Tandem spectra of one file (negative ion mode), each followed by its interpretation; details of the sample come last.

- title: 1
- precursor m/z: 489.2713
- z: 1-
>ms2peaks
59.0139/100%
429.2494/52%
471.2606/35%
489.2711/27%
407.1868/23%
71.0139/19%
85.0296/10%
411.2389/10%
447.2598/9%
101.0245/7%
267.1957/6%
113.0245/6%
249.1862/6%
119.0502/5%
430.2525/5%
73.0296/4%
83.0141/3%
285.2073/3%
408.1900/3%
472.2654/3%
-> Composition C24H41O10-; not identified further. Collision energy 27.5.
Annotated peaks: 59.0139 C2H3O2-; 71.0139 C3H3O2-; 73.0296 C3H5O2-; 85.0296 C4H5O2-; 101.0245 C4H5O3-; 113.0245 C5H5O3-; 119.0502 C8H7O-; 249.1862 C16H25O2-; 411.2389 C22H35O7- (C2H6O3 lost); 429.2494 C22H37O8- (C2H4O2 lost); 447.2598 C22H39O9- (C2H2O lost); 471.2606 C24H39O9- (H2O lost); 489.2711 precursor

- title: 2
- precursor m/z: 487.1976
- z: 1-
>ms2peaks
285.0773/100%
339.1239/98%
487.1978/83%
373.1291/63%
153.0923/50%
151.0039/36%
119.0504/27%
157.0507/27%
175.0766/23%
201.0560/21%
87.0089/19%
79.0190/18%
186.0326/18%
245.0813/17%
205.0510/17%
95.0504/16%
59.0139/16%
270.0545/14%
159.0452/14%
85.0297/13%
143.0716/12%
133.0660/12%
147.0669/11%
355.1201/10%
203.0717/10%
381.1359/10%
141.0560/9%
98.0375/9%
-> C26H31O9-; most likely C26H32O9 as [M-H]-. No structure assigned. Collision energy 27.5.
Possible structures for C26H32O9 [M-H]- (probability): isolimonoic acid, CC1(C)OCC2(C(O)CC(=O)O)C1CC(=O)C1(C)C2CCC2(C)C(c3ccoc3)OC(=O)C3OC321 (5%); Ichangin, CC(C)(O)C1CC(=O)C2(C)C(CCC3(C)C(c4ccoc4)OC(=O)C4OC432)C12COC(=O)CC2O (4%); CC1(C)C(O)C2(O)C=C3C4CC(=O)OC(c5ccoc5)C4(C)CCC3C(C)(C2=O)C1C(O)C(=O)O (3%); other (88%)
Annotated peaks: 59.0139 C2H3O2-; 79.0190 C5H3O-; 85.0297 C4H5O2-; 87.0089 C3H3O3-; 95.0504 C6H7O-; 119.0504 C8H7O-; 133.0660 C9H9O-; 141.0560 C7H9O3-; 143.0716 C7H11O3-; 147.0669 C6H11O4-; 153.0923 C9H13O2-; 157.0507 C7H9O4-; 159.0452 C10H7O2-; 175.0766 C11H11O2-; 186.0326 C11H6O3-•; 201.0560 C12H9O3-; 203.0717 C12H11O3-; 205.0510 C11H9O4-; 270.0545 C15H10O5-•; 285.0773 C16H13O5-; 339.1239 C20H19O5-; 355.1201 C20H19O6-; 373.1291 C20H21O7-; 381.1359 C22H21O6-; 487.1978 precursor

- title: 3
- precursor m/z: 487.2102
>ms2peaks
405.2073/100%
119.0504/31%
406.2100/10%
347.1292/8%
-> No annotation. Collision energy 27.5.

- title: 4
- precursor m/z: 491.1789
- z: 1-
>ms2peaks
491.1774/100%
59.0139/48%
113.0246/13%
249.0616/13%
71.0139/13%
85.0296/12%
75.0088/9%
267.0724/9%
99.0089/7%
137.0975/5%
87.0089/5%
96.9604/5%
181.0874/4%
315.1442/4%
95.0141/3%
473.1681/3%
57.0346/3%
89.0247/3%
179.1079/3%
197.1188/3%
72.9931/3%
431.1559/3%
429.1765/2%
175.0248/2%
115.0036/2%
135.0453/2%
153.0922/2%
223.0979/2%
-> C21H31O13-; most likely C21H32O13 as [M-H]-. No structure assigned. Collision energy 27.5.
Annotated peaks: 57.0346 C3H5O-; 59.0139 C2H3O2-; 71.0139 C3H3O2-; 72.9931 C2HO3-; 75.0088 C2H3O3-; 85.0296 C4H5O2-; 87.0089 C3H3O3-; 89.0247 C3H5O3-; 95.0141 C5H3O2-; 99.0089 C4H3O3-; 113.0246 C5H5O3-; 115.0036 C4H3O4-; 135.0453 C8H7O2-; 137.0975 C9H13O-; 175.0248 C6H7O6-; 179.1079 C11H15O2-; 181.0874 C10H13O3-; 197.1188 C11H17O3-; 249.0616 C9H13O8-; 267.0724 C9H15O9-; 429.1765 C20H29O10- (CH2O3 lost); 431.1559 C19H27O11- (C2H4O2 lost); 473.1681 C21H29O12- (H2O lost); 491.1774 precursor

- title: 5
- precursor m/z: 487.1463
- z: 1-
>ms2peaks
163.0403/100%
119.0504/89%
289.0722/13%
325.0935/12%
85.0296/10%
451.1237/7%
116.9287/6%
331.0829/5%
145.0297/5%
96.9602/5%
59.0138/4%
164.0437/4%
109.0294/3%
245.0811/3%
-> C21H27O13-; most likely C21H28O13 as [M-H]-. No structure assigned. Class: Organooxygen compounds. Collision energy 27.5.
Annotated peaks: 59.0138 C2H3O2-; 85.0296 C4H5O2-; 119.0504 C8H7O-; 145.0297 C9H5O2-; 163.0403 C9H7O3-; 289.0722 C15H13O6-; 325.0935 C15H17O8-

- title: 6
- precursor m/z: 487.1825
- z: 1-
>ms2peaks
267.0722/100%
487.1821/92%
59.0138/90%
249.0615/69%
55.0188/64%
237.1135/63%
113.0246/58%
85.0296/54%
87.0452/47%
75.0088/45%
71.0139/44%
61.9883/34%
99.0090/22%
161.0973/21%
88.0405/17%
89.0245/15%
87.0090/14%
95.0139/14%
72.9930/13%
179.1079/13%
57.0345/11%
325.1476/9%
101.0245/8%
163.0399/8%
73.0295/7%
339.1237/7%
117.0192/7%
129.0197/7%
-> Composition C22H31O12-; not identified further. Collision energy 27.5.
Annotated peaks: 55.0188 C3H3O-; 57.0345 C3H5O-; 59.0138 C2H3O2-; 71.0139 C3H3O2-; 72.9930 C2HO3-; 73.0295 C3H5O2-; 75.0088 C2H3O3-; 85.0296 C4H5O2-; 87.0090 C3H3O3-; 87.0452 C4H7O2-; 89.0245 C3H5O3-; 95.0139 C5H3O2-; 99.0090 C4H3O3-; 101.0245 C4H5O3-; 113.0246 C5H5O3-; 117.0192 C4H5O4-; 129.0197 C5H5O4-; 161.0973 C11H13O-; 163.0399 C9H7O3-; 179.1079 C11H15O2-; 237.1135 C13H17O4-; 249.0615 C9H13O8-; 267.0722 C9H15O9-; 339.1237 C20H19O5-; 487.1821 precursor

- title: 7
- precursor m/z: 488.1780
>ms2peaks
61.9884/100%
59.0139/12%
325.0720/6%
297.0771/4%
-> Not annotated. Collision energy 27.5.

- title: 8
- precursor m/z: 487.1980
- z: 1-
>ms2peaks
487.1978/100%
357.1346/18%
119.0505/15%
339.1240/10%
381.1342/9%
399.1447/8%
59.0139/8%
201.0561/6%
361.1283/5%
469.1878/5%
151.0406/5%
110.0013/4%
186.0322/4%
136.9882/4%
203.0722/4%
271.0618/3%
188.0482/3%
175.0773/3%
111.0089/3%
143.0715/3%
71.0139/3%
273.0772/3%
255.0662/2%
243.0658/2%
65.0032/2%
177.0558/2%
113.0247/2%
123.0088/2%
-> C26H31O9-; most likely C26H32O9 as [M-H]-. No structure assigned. Collision energy 27.5.
Annotated peaks: 59.0139 C2H3O2-; 65.0032 C4HO-; 71.0139 C3H3O2-; 111.0089 C5H3O3-; 113.0247 C5H5O3-; 119.0505 C8H7O-; 143.0715 C7H11O3-; 151.0406 C8H7O3-; 175.0773 C11H11O2-; 177.0558 C10H9O3-; 186.0322 C11H6O3-•; 188.0482 C11H8O3-•; 201.0561 C12H9O3-; 203.0722 C12H11O3-; 243.0658 C14H11O4-; 255.0662 C15H11O4-; 271.0618 C15H11O5-; 273.0772 C15H13O5-; 339.1240 C20H19O5-; 357.1346 C20H21O6-; 381.1342 C22H21O6-; 399.1447 C22H23O7- (C4H8O2 lost); 469.1878 C26H29O8- (H2O lost); 487.1978 precursor

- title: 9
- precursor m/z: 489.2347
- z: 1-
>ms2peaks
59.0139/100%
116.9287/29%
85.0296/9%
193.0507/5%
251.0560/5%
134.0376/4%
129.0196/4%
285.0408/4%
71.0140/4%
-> Composition C23H37O11-; not identified further. Collision energy 27.5.
Annotated peaks: 59.0139 C2H3O2-; 85.0296 C4H5O2-; 129.0196 C5H5O4-; 193.0507 C10H9O4-; 251.0560 C12H11O6-

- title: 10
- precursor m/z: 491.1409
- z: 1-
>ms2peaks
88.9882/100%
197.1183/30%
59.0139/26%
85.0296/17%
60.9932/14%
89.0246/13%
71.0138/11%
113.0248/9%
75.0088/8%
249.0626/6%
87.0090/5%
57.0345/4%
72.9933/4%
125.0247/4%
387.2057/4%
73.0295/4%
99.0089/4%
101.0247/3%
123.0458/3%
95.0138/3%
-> Composition C20H27O14-; not identified further. Collision energy 27.5.
Annotated peaks: 57.0345 C3H5O-; 59.0139 C2H3O2-; 60.9932 CHO3-; 71.0138 C3H3O2-; 75.0088 C2H3O3-; 85.0296 C4H5O2-; 87.0090 C3H3O3-; 88.9882 C2HO4-; 89.0246 C3H5O3-; 113.0248 C5H5O3-; 197.1183 C11H17O3-; 249.0626 C9H13O8-

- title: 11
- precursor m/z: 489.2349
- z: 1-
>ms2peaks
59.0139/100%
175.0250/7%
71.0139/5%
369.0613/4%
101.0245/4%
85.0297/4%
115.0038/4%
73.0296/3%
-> Composition C23H37O11-; not identified further. Collision energy 27.5.
Annotated peaks: 59.0139 C2H3O2-; 71.0139 C3H3O2-; 101.0245 C4H5O3-; 175.0250 C6H7O6-

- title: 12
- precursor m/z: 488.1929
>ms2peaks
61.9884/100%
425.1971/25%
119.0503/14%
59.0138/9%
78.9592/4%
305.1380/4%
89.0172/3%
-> Not annotated. Collision energy 27.5.

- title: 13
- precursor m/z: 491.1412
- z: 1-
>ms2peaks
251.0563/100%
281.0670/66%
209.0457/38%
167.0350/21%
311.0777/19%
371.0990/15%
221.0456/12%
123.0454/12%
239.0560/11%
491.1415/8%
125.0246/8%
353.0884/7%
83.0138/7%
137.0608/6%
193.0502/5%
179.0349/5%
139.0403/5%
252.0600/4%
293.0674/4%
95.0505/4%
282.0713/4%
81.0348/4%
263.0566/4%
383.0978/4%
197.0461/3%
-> Composition C20H27O14-; not identified further. Class: Organooxygen compounds. Collision energy 27.5.
Annotated peaks: 83.0138 C4H3O2-; 123.0454 C7H7O2-; 125.0246 C6H5O3-; 137.0608 C8H9O2-; 139.0403 C7H7O3-; 167.0350 C8H7O4-; 179.0349 C9H7O4-; 193.0502 C10H9O4-; 209.0457 C10H9O5-; 221.0456 C11H9O5-; 239.0560 C11H11O6-; 251.0563 C12H11O6-; 281.0670 C13H13O7-; 293.0674 C14H13O7-; 311.0777 C14H15O8-; 353.0884 C16H17O9-; 371.0990 C16H19O10-; 491.1415 precursor

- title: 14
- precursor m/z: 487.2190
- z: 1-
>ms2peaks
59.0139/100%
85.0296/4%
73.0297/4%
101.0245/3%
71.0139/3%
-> Ion formula probably C23H35O11-. Collision energy 27.5.
Annotated peaks: 59.0139 C2H3O2-; 85.0296 C4H5O2-

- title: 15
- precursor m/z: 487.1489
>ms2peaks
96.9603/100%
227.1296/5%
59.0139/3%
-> Unassigned. Collision energy 27.5.

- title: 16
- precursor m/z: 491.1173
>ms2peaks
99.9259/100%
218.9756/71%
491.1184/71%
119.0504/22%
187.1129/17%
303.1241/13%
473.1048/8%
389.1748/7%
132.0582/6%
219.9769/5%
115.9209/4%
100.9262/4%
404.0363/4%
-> No confident match or formula. Collision energy 27.5.

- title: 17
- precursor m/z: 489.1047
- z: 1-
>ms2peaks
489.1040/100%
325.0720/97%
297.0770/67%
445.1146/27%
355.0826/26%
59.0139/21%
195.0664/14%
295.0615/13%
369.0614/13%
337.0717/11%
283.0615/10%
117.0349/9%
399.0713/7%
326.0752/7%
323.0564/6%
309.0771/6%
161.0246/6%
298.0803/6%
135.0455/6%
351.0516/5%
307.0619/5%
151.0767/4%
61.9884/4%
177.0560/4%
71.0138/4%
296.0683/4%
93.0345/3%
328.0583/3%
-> C23H21O12-; most likely C23H22O12 as [M-H]-. No structure assigned. Collision energy 27.5.
Annotated peaks: 59.0139 C2H3O2-; 117.0349 C8H5O-; 135.0455 C8H7O2-; 151.0767 C9H11O2-; 161.0246 C9H5O3-; 195.0664 C10H11O4-; 283.0615 C16H11O5-; 295.0615 C17H11O5-; 297.0770 C17H13O5-; 307.0619 C18H11O5-; 309.0771 C18H13O5-; 323.0564 C18H11O6-; 325.0720 C18H13O6-; 337.0717 C19H13O6-; 351.0516 C19H11O7-; 355.0826 C19H15O7-; 369.0614 C19H13O8-; 445.1146 C22H21O10- (CO2 lost); 489.1040 precursor

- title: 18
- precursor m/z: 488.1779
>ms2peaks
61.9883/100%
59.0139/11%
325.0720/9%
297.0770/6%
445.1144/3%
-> Not annotated. Collision energy 27.5.

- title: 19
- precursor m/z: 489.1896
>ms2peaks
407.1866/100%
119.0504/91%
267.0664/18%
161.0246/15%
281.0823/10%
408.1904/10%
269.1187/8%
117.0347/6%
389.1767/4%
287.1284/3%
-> No confident match or formula. Collision energy 27.5.

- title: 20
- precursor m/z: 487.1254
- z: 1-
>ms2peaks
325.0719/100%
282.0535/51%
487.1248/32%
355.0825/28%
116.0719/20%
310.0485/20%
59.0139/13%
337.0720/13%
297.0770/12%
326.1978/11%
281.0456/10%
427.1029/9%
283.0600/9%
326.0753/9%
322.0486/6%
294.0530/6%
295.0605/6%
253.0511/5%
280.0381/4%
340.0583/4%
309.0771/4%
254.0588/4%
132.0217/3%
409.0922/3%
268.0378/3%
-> C24H23O11-; most likely C24H24O11 as [M-H]-. No structure assigned. Collision energy 27.5.
Annotated peaks: 59.0139 C2H3O2-; 253.0511 C15H9O4-; 281.0456 C16H9O5-; 282.0535 C16H10O5-•; 297.0770 C17H13O5-; 310.0485 C17H10O6-•; 325.0719 C18H13O6-; 337.0720 C19H13O6-; 355.0825 C19H15O7-; 487.1248 precursor

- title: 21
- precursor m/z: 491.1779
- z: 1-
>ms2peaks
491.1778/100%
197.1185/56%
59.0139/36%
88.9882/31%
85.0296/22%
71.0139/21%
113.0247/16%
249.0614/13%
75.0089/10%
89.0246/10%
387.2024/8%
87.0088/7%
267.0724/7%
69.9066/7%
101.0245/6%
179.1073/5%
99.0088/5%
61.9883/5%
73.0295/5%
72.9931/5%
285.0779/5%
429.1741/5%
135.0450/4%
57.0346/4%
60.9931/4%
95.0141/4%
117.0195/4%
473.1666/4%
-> Composition C21H31O13-; not identified further. Collision energy 27.5.
Annotated peaks: 57.0346 C3H5O-; 59.0139 C2H3O2-; 60.9931 CHO3-; 71.0139 C3H3O2-; 72.9931 C2HO3-; 73.0295 C3H5O2-; 75.0089 C2H3O3-; 85.0296 C4H5O2-; 87.0088 C3H3O3-; 88.9882 C2HO4-; 89.0246 C3H5O3-; 95.0141 C5H3O2-; 99.0088 C4H3O3-; 101.0245 C4H5O3-; 113.0247 C5H5O3-; 117.0195 C4H5O4-; 135.0450 C8H7O2-; 179.1073 C11H15O2-; 197.1185 C11H17O3-; 249.0614 C9H13O8-; 267.0724 C9H15O9-; 473.1666 C21H29O12- (H2O lost); 491.1778 precursor

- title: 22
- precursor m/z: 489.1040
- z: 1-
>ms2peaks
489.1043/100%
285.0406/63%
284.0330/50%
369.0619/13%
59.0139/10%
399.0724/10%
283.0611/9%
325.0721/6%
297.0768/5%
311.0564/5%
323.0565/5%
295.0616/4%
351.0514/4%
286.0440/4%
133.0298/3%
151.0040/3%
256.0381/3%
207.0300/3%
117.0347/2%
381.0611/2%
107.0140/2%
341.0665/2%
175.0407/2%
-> C23H21O12-; most likely C23H22O12 as [M-H]-. No structure assigned. Class: Flavonoids. Collision energy 27.5.
Annotated peaks: 59.0139 C2H3O2-; 133.0298 C8H5O2-; 207.0300 C10H7O5-; 283.0611 C16H11O5-; 284.0330 C15H8O6-•; 285.0406 C15H9O6-; 295.0616 C17H11O5-; 297.0768 C17H13O5-; 311.0564 C17H11O6-; 323.0565 C18H11O6-; 325.0721 C18H13O6-; 351.0514 C19H11O7-; 369.0619 C19H13O8-; 399.0724 C20H15O9- (C3H6O3 lost); 489.1043 precursor

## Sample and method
Study organism: Rhynchosia volubilis
Instrument: Q Exactive
Title: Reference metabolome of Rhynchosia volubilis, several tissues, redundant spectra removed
